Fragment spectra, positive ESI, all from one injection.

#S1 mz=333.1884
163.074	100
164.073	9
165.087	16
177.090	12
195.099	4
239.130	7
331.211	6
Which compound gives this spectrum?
Ion C12H25N6O5+, likely [M+H]+ of C12H24N6O5; structure open. Confidence 0.95. It comes off at 2.4 min.
Possible structures for C12H24N6O5 [M+H]+ (probability): COCN(COC)c1nc(NCO)nc(N(COC)COC)n1 0.47; COCNc1nc(N(CO)COC)nc(N(COC)COC)n1 0.30; other 0.23
Assigned peaks: 195.099 C6H15N2O5+

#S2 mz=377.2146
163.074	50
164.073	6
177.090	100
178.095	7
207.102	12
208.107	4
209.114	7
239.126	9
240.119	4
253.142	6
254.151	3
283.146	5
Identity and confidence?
[M+H]+ of C14H28N6O6; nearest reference COCN(CO)c1nc(N(COC)COC)nc(N(COC)COC)n1, or a close isomer. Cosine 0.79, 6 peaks. It comes off at 2.6 min.
Assigned peaks: 253.142 C9H21N2O6+

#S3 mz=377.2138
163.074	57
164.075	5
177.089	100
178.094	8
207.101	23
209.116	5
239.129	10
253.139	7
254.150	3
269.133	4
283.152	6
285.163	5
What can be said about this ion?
C14H28N6O6, [M+H]+: COCN(CO)c1nc(N(COC)COC)nc(N(COC)COC)n1 or an isomer (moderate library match). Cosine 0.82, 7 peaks. It comes off at 2.6 min.
Assigned peaks: 253.139 C9H21N2O6+; 283.152 C11H19N6O3+ loss of C3H10O3

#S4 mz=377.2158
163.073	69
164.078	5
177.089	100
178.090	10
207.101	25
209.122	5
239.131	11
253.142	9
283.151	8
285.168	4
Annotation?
[M+H]+ of C14H28N6O6; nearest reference COCN(CO)c1nc(N(COC)COC)nc(N(COC)COC)n1, or a close isomer. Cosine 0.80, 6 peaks. It comes off at 2.7 min.
Assigned peaks: 283.151 C11H19N6O3+ loss of C3H10O3

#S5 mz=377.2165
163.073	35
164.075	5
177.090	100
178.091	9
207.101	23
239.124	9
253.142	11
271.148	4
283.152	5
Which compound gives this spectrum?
Level 3: C14H28N6O6 | [M+H]+ | n1c(N(CO)COC)nc(N(COC)COC)nc1N(COC)COC or isomer. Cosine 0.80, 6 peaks. It comes off at 3.1 min.
Assigned peaks: 239.124 C8H19N2O6+; 253.142 C9H21N2O6+; 283.152 C11H19N6O3+ loss of C3H10O3

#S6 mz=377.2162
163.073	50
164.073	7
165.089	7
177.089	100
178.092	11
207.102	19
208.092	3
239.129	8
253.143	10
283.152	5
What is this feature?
Level 3: C14H28N6O6 | [M+H]+ | COCN(CO)c1nc(N(COC)COC)nc(N(COC)COC)n1 or isomer. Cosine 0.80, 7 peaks. It comes off at 3.1 min.
Assigned peaks: 283.152 C11H19N6O3+ loss of C3H10O3

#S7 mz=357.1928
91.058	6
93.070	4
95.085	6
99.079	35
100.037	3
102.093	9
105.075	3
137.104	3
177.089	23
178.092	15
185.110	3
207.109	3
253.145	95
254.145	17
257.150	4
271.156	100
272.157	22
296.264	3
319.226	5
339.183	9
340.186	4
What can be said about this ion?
No annotation. It comes off at 4.5 min.

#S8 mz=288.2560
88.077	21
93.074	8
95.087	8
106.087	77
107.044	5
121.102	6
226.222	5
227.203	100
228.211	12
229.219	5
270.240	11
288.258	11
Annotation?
[M+H]+ of C16H33NO3. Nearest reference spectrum Lauryl diethanolamide, CCCCCCCCCCCC(=O)N(CCO)CCO; the fit is partial, so an isomer is as likely. Chain, branch and double-bond positions are not determined. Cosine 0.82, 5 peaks. It comes off at 4.5 min.
Assigned peaks: 88.077 C4H10NO+; 95.087 C7H11+; 106.087 C4H12NO2+; 227.203 C14H27O2+ loss of C2H7NO; 270.240 C16H32NO2+ loss of H2O

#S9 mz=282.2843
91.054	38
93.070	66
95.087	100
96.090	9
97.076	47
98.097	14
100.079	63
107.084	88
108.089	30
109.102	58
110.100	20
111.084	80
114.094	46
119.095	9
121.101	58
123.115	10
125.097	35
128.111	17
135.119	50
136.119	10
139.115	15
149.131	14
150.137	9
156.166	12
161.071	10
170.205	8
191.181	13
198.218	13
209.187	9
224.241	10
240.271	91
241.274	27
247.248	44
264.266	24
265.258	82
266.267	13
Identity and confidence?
Ion formula C18H36NO+; adduct and structure open. Confidence 0.99. It comes off at 6.8 min.
Assigned peaks: 91.054 C7H7+; 93.070 C7H9+; 95.087 C7H11+; 98.097 C6H12N+; 107.084 C8H11+; 109.102 C8H13+; 121.101 C9H13+; 125.097 C8H13O+; 135.119 C10H15+; 240.271 C16H34N+ loss of C2H2O; 264.266 C18H34N+ loss of H2O

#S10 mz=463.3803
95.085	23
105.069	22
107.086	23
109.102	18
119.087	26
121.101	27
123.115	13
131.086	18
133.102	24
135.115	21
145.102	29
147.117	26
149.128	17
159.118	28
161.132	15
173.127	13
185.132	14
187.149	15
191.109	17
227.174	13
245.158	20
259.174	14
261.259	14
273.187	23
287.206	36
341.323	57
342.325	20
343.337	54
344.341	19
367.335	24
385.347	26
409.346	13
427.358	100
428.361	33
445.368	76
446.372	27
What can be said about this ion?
Ion formula C29H51O4+; adduct and structure open. Confidence 1.00. It comes off at 7.6 min.
Assigned peaks: 95.085 C7H11+; 105.069 C8H9+; 107.086 C8H11+; 109.102 C8H13+; 119.087 C9H11+; 121.101 C9H13+; 131.086 C10H11+; 133.102 C10H13+; 145.102 C11H13+; 147.117 C11H15+; 159.118 C12H15+; 161.132 C12H17+; 185.132 C14H17+; 187.149 C14H19+; 191.109 C12H15O2+; 261.259 C19H33+; 341.323 C25H41+; 343.337 C25H43+; 367.335 C27H43+ loss of C2H8O4; 385.347 C27H45O+ loss of C2H6O3; 409.346 C29H45O+ loss of 3 H2O; 427.358 C29H47O2+ loss of 2 H2O; 445.368 C29H49O3+ loss of H2O

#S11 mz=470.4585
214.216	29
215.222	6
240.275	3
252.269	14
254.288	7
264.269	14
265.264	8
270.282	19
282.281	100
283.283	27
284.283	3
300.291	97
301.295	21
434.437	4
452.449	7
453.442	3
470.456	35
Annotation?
Level 4: C29H59NO3 | [M+H]+. It comes off at 9.5 min.
Assigned peaks: 214.216 C13H28NO+; 252.269 C17H34N+; 270.282 C17H36NO+; 282.281 C18H36NO+; 300.291 C18H38NO2+; 452.449 C29H58NO2+ loss of H2O; 470.456 C29H60NO3+ (precursor)

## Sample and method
Study organism: Actinomyces
Instrument: micrOTOF-Q II
Treatment: co-culture of two strains
Title: Marine Actinos including LomC and Lym standards
Tags: marine actinomycetes, antibiotics, microbial coculture
